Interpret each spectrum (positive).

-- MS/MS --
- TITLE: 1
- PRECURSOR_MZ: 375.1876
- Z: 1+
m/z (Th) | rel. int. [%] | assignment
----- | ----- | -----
84.045 | 23 | C4H6NO+
84.081 | 11 | C5H10N+
86.097 | 16 | C5H12N+
101.071 | 9 | C4H9N2O+
102.056 | 5 | 
116.072 | 6 | 
127.087 | 6 | C6H11N2O+
129.103 | 8 | C6H13N2O+
142.087 | 7 | C7H12NO2+
144.066 | 87 | C6H10NO3+
144.104 | 11 | 
145.069 | 7 | 
148.061 | 9 | C5H10NO4+
161.092 | 100 | C6H13N2O3+
161.129 | 12 | C7H17N2O2+
162.096 | 10 | 
169.100 | 5 | 
183.116 | 6 | 
187.073 | 9 | 
187.108 | 44 | C8H15N2O3+
187.144 | 12 | C9H19N2O2+
188.114 | 5 | 
201.124 | 7 | C9H17N2O3+
215.106 | 5 | 
293.154 | 6 | 
309.084 | 8 | 
311.160 | 13 | 
341.171 | 8 | 
Assignment: Ion C15H27N4O7+, likely [M+H]+ of C15H26N4O7; structure open. Observed at 36 s.

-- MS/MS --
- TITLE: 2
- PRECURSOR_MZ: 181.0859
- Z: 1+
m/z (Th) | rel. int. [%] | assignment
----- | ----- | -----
90.948 | 5 | 
91.054 | 7 | C7H7+
103.075 | 5 | 
105.070 | 6 | C8H9+
113.964 | 53 | 
119.049 | 22 | C8H7O+
131.049 | 6 | C9H7O+
131.974 | 24 | 
133.065 | 26 | C9H9O+
136.039 | 9 | 
136.076 | 8 | 
137.060 | 100 | C8H9O2+
138.063 | 10 | 
141.959 | 13 | 
151.076 | 21 | C9H11O2+
159.969 | 16 | 
164.034 | 11 | 
165.091 | 5 | 
Assignment: Composition C10H13O3+; not identified further. Observed at 39 s.
Candidates, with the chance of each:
Coniferyl alcohol, COc1cc(C=CCO)ccc1O as [M+H]+ (0.45)
1-(4-hydroxy-3-methoxyphenyl)propane-1,3-diol, COc1cc(C(O)CCO)ccc1O as [M+H-H2O]+ (0.03)
2-methoxy-4-[(oxiran-2-yl)methyl]phenol, COc1cc(CC2CO2)ccc1O as [M+H]+ (0.03)
none of these (0.49)

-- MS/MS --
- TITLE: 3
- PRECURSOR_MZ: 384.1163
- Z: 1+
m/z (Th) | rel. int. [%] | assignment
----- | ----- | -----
93.055 | 4 | 
136.062 | 8 | C5H6N5+ protonated adenine
162.077 | 11 | C7H8N5+
175.097 | 4 | 
192.055 | 6 | 
206.067 | 6 | C8H8N5O2+
234.066 | 8 | 
252.073 | 100 | C9H10N5O4+ from *n1cnc2c(NC(CC(=O)O)C(=O)O)ncnc21
253.076 | 13 | 
384.116 | 14 | precursor
Assignment: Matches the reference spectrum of S-N6-succinyladenosine. Formula C14H17N5O8, ion [M+H]+, structure O=C(O)CC(Nc1ncnc2c1ncn2C1OC(CO)C(O)C1O)C(=O)O. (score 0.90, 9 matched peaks). Observed at 42 s.

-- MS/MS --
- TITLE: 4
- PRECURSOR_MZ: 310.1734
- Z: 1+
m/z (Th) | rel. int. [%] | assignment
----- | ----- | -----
91.055 | 2 | C7H7+
119.050 | 2 | 
136.076 | 30 | C8H10NO+
137.081 | 2 | 
148.063 | 2 | 
225.121 | 7 | C9H18N2NaO3+
282.142 | 11 | C11H21N3NaO4+
310.173 | 100 | precursor
Assignment: Ion C13H25N3NaO4+, likely [M+Na]+ of C13H25N3O4; structure open. Another ion of the same compound would help confirm this. Observed at 43 s.

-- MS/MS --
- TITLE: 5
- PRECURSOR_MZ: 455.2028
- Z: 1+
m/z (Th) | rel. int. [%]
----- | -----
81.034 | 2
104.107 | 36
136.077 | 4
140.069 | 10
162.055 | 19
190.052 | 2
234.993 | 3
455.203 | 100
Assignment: Unknown. Observed at 49 s.

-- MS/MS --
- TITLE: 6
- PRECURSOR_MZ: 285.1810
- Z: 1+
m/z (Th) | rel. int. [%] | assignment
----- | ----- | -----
84.082 | 11 | C5H10N+
86.097 | 12 | C5H12N+
98.060 | 12 | C5H8NO+
116.072 | 5 | 
126.092 | 100 | C7H12NO+
127.095 | 9 | 
128.107 | 11 | C7H14NO+
154.087 | 7 | C8H12NO2+
154.123 | 6 | C9H16NO+
173.095 | 7 | 
239.153 | 4 | 
239.175 | 34 | C13H23N2O2+
240.180 | 5 | 
285.181 | 68 | precursor
Assignment: Composition C14H25N2O4+; not identified further. Likely class: Carboxylic acids and derivatives. Observed at 51 s.

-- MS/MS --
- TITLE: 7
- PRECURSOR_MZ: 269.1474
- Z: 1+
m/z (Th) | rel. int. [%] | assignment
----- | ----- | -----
81.071 | 2 | C6H9+
84.045 | 4 | C4H6NO+
84.961 | 1 | 
93.070 | 1 | C7H9+
95.086 | 1 | C7H11+
116.072 | 1 | C5H10NO2+
118.088 | 4 | 
120.081 | 29 | C8H10N+
121.085 | 3 | 
136.076 | 6 | C8H10NO+
137.081 | 5 | C5H13O4+
157.111 | 4 | 
181.052 | 5 | 
183.113 | 8 | C9H15N2O2+
183.151 | 1 | 
200.922 | 3 | 
211.147 | 3 | 
225.124 | 1 | 
225.174 | 1 | 
228.917 | 4 | 
229.122 | 6 | 
242.202 | 4 | 
246.885 | 1 | 
251.138 | 2 | 
269.147 | 100 | precursor
Assignment: Ion C11H22N2NaO4+, likely [M+Na]+ of C11H22N2O4; structure open. Another ion of the same compound would help confirm this. Observed at 55 s.

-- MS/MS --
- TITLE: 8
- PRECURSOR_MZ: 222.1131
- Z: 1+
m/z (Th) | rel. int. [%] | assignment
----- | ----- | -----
91.054 | 5 | C7H7+ benzyl/tropylium
113.964 | 4 | 
119.049 | 13 | C8H7O+
120.081 | 100 | C8H10N+ phenylalanine immonium
121.084 | 5 | 
135.044 | 4 | C8H7O2+
141.959 | 4 | 
155.975 | 10 | 
159.970 | 6 | 
163.039 | 8 | C9H7O3+
166.086 | 57 | C9H12NO2+ from *NC(Cc1ccccc1)C(=O)O
177.102 | 22 | 
177.957 | 6 | 
178.123 | 12 | C11H16NO+
191.057 | 12 | 
200.972 | 8 | 
222.113 | 32 | precursor
Assignment: C12H15NO3, [M+H]+, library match (level 2). SMILES CCC(=O)NC(Cc1ccccc1)C(=O)O. Observed at 56 s.

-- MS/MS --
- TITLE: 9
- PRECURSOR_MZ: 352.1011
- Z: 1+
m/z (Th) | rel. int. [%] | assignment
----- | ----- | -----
81.034 | 1 | C5H5O+
85.029 | 1 | C4H5O2+
97.029 | 1 | C5H5O2+
109.029 | 2 | C6H5O2+
120.082 | 1 | 
127.039 | 1 | C6H7O3+
136.077 | 1 | 
146.060 | 11 | C9H8NO+
162.055 | 13 | C9H8NO2+
163.059 | 2 | 
174.055 | 3 | C10H8NO2+
185.042 | 5 | C6H10NaO5+
190.049 | 5 | 
191.034 | 1 | C10H7O4+
192.066 | 2 | C10H10NO3+
208.064 | 1 | 
311.037 | 1 | 
318.104 | 1 | 
334.090 | 2 | C14H17NNaO7+
335.173 | 1 | 
336.114 | 1 | 
352.101 | 100 | precursor
Assignment: Ion C14H19NNaO8+, likely [M+Na]+ of C14H19NO8; structure open. Likely class: Organooxygen compounds. Another ion of the same compound would help confirm this. Observed at 66 s.

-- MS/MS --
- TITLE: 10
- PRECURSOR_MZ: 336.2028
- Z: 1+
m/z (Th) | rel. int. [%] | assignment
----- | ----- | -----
112.088 | 4 | 
115.088 | 4 | 
116.071 | 9 | C5H10NO2+
120.081 | 83 | C8H10N+
121.086 | 7 | 
130.086 | 23 | C6H12NO2+
136.077 | 4 | 
146.060 | 13 | C9H8NO+
172.108 | 46 | C7H14N3O2+
173.114 | 4 | 
189.137 | 4 | 
190.098 | 33 | C10H12N3O+
193.100 | 4 | 
287.155 | 4 | 
319.176 | 10 | C16H23N4O3+
336.203 | 100 | precursor
Assignment: Ion C16H26N5O3+, likely [M+H]+ of C16H25N5O3; structure open. Likely class: Carboxylic acids and derivatives. Observed at 68 s.
Candidates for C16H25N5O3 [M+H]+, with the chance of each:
COC(=O)C(CCCNC(=N)N)NC(=O)C(N)Cc1ccccc1 (in silico) (0.09)
N=C(N)NCCCCC(NC(=O)C(N)Cc1ccccc1)C(=O)O (in silico) (0.04)
none of these (0.87)

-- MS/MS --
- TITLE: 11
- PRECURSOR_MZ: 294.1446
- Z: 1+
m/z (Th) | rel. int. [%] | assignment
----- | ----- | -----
84.045 | 17 | C4H6NO+
86.097 | 58 | C5H12N+
87.055 | 7 | C3H7N2O+
102.055 | 27 | C4H8NO2+
120.081 | 100 | C8H10N+
121.086 | 8 | 
130.050 | 5 | C5H8NO3+
136.076 | 14 | C8H10NO+
147.077 | 69 | C5H11N2O3+
148.082 | 4 | 
165.055 | 7 | C9H9O3+
166.086 | 32 | C9H12NO2+
182.081 | 14 | C9H12NO3+
217.097 | 33 | C12H13N2O2+
218.100 | 7 | 
231.113 | 24 | C13H15N2O2+
247.107 | 7 | C13H15N2O3+
249.123 | 10 | C13H17N2O3+
277.118 | 22 | C14H17N2O4+
294.149 | 5 | 
Assignment: Composition C14H20N3O4+; not identified further. Observed at 75 s.

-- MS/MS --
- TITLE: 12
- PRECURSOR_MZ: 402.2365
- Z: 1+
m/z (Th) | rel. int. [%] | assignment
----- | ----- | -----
83.061 | 10 | C4H7N2+
84.045 | 30 | C4H6NO+
86.097 | 23 | C5H12N+
101.072 | 10 | 
124.041 | 10 | 
129.067 | 9 | 
141.067 | 7 | 
144.066 | 83 | C6H10NO3+
145.071 | 6 | 
161.092 | 100 | C6H13N2O3+
173.094 | 4 | 
196.145 | 47 | C10H18N3O+
197.129 | 40 | C10H17N2O2+
197.147 | 5 | 
214.155 | 16 | C10H20N3O2+
224.139 | 26 | C11H18N3O2+
225.126 | 7 | 
240.090 | 9 | 
384.225 | 19 | C17H30N5O5+
385.230 | 7 | 
Assignment: Ion C17H32N5O6+, likely [M+H]+ of C17H31N5O6; structure open. Observed at 79 s.
Candidates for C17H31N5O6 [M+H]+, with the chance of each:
COC(=O)C(CCC(N)=O)NC(=O)C(CC(C)C)NC(=O)C(N)CCC(N)=O (in silico) (0.19)
none of these (0.81)

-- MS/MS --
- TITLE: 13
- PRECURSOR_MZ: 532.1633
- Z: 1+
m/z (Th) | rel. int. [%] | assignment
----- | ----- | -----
76.022 | 7 | 
85.029 | 11 | C4H5O2+
109.029 | 6 | C6H5O2+
146.060 | 19 | C9H8NO+
162.023 | 18 | 
162.055 | 100 | C9H8NO2+
163.060 | 8 | 
174.057 | 12 | 
179.049 | 21 | C13H7O+
183.068 | 13 | C12H9NO+•
190.050 | 39 | C10H8NO3+
192.068 | 12 | 
208.061 | 72 | C10H10NO4+
209.067 | 8 | 
225.076 | 15 | C11H13O5+
308.092 | 14 | 
370.121 | 14 | 
Assignment: Ion C22H30NO14+, likely [M+H]+ of C22H29NO14; structure open. Observed at 85 s.

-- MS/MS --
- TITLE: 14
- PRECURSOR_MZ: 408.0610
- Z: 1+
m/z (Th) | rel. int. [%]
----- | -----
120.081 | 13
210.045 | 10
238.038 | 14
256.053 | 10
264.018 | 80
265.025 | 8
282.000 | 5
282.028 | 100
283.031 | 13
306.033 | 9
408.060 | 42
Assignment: No annotation. Observed at 87 s.

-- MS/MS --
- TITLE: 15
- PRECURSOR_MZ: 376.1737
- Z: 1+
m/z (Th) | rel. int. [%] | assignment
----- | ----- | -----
85.029 | 5 | C4H5O2+
86.097 | 44 | C5H12N+
88.040 | 6 | C3H6NO2+
102.055 | 10 | C4H8NO2+
116.072 | 4 | 
127.039 | 24 | C6H7O3+
128.044 | 7 | 
129.056 | 7 | 
134.083 | 4 | 
141.104 | 7 | 
147.045 | 7 | 
148.060 | 20 | C5H10NO4+
156.103 | 5 | 
179.073 | 5 | 
183.113 | 8 | C9H15N2O2+
201.123 | 100 | C9H17N2O3+
202.127 | 11 | 
229.119 | 13 | C10H17N2O4+
Assignment: Ion C15H26N3O8+, likely [M+H]+ of C15H25N3O8; structure open. Observed at 91 s.

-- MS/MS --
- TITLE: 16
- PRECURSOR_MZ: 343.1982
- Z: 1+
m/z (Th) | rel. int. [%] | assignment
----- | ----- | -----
85.029 | 8 | C4H5O2+
86.097 | 53 | C5H12N+
89.061 | 17 | C4H9O2+
97.029 | 4 | C5H5O2+
116.071 | 100 | C5H10NO2+
117.092 | 11 | 
120.082 | 9 | 
133.088 | 11 | 
141.104 | 10 | 
143.119 | 4 | 
144.104 | 12 | 
155.120 | 10 | 
165.059 | 4 | 
173.092 | 25 | C7H13N2O3+
180.104 | 11 | 
181.052 | 9 | 
183.113 | 22 | C9H15N2O2+
200.139 | 77 | C9H18N3O2+
201.124 | 28 | C9H17N2O3+
201.142 | 6 | 
228.135 | 20 | C10H18N3O3+
306.133 | 22 | 
307.140 | 8 | 
324.144 | 15 | 
325.152 | 7 | 
327.206 | 7 | 
Assignment: Ion C15H27N4O5+, likely [M+H]+ of C15H26N4O5; structure open. Observed at 93 s.

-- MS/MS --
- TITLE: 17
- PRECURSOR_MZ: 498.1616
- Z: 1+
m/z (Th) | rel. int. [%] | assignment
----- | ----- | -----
81.034 | 10 | C5H5O+
85.029 | 6 | C4H5O2+
97.029 | 5 | C5H5O2+
109.028 | 11 | C6H5O2+
127.039 | 13 | C6H7O3+
146.060 | 100 | C9H8NO+
147.064 | 9 | 
161.062 | 7 | 
174.055 | 42 | C10H8NO2+
175.060 | 6 | 
192.066 | 21 | C10H10NO3+
269.165 | 6 | 
318.097 | 25 | C16H16NO6+
319.107 | 7 | 
454.235 | 5 | 
Assignment: Composition C22H28NO12+; not identified further. Observed at 98 s.

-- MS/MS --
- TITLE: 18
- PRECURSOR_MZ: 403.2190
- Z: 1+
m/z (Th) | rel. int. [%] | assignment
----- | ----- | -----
84.045 | 6 | C4H6NO+
86.097 | 100 | C5H12N+
87.100 | 6 | 
101.071 | 8 | C4H9N2O+
129.066 | 4 | C5H9N2O2+
144.066 | 19 | C6H10NO3+
162.076 | 41 | C6H12NO4+
176.071 | 5 | C10H10NO2+
197.129 | 7 | C10H17N2O2+
207.066 | 12 | 
223.079 | 5 | 
224.059 | 5 | 
242.150 | 6 | C11H20N3O3+
275.160 | 19 | C12H23N2O5+
Assignment: Ion C17H31N4O7+, likely [M+H]+ of C17H30N4O7; structure open. Observed at 107 s.

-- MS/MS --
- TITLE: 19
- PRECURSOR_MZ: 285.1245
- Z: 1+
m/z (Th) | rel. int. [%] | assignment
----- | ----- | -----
84.045 | 2 | C4H6NO+
84.960 | 1 | 
85.029 | 2 | C4H5O2+
86.096 | 15 | C5H12N+
116.071 | 10 | C5H10NO2+
126.093 | 2 | 
127.041 | 1 | 
129.103 | 8 | C6H13N2O+
130.086 | 22 | C6H12NO2+
137.061 | 1 | C8H9O2+
143.120 | 2 | 
147.046 | 2 | 
157.063 | 1 | 
169.135 | 1 | 
177.056 | 1 | 
197.131 | 2 | 
222.902 | 2 | 
240.914 | 2 | 
245.189 | 1 | 
268.984 | 1 | 
282.033 | 2 | 
285.124 | 100 | precursor
Assignment: Ion C11H22N2NaO3S+, likely [M+Na]+ of C11H22N2O3S; structure open. Likely class: Carboxylic acids and derivatives. Another ion of the same compound would help confirm this. Observed at 109 s.

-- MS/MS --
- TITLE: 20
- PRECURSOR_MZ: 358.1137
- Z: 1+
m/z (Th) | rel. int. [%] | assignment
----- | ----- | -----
81.034 | 5 | C5H5O+
85.029 | 15 | C4H5O2+
86.097 | 5 | C5H12N+
97.029 | 13 | C5H5O2+
99.044 | 6 | C5H7O2+
105.018 | 4 | C3H5O4+
109.028 | 6 | C6H5O2+
127.039 | 30 | C6H7O3+
131.049 | 5 | C9H7O+
145.050 | 15 | C6H9O4+
150.055 | 16 | C8H8NO2+
177.055 | 8 | C10H9O3+
178.050 | 100 | C9H8NO3+
179.053 | 12 | 
179.107 | 7 | C11H15O2+
196.060 | 8 | C9H10NO4+
197.117 | 19 | C11H17O3+
231.050 | 13 | C9H11O7+
358.118 | 8 | 
Assignment: Composition C15H20NO9+; not identified further. Observed at 119 s.

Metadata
Source: Zea mays
Instrument: Q-Exactive
Preparation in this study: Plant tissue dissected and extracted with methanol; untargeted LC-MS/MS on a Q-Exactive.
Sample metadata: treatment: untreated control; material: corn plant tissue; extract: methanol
Title: Corn-Bacillus Interaction V
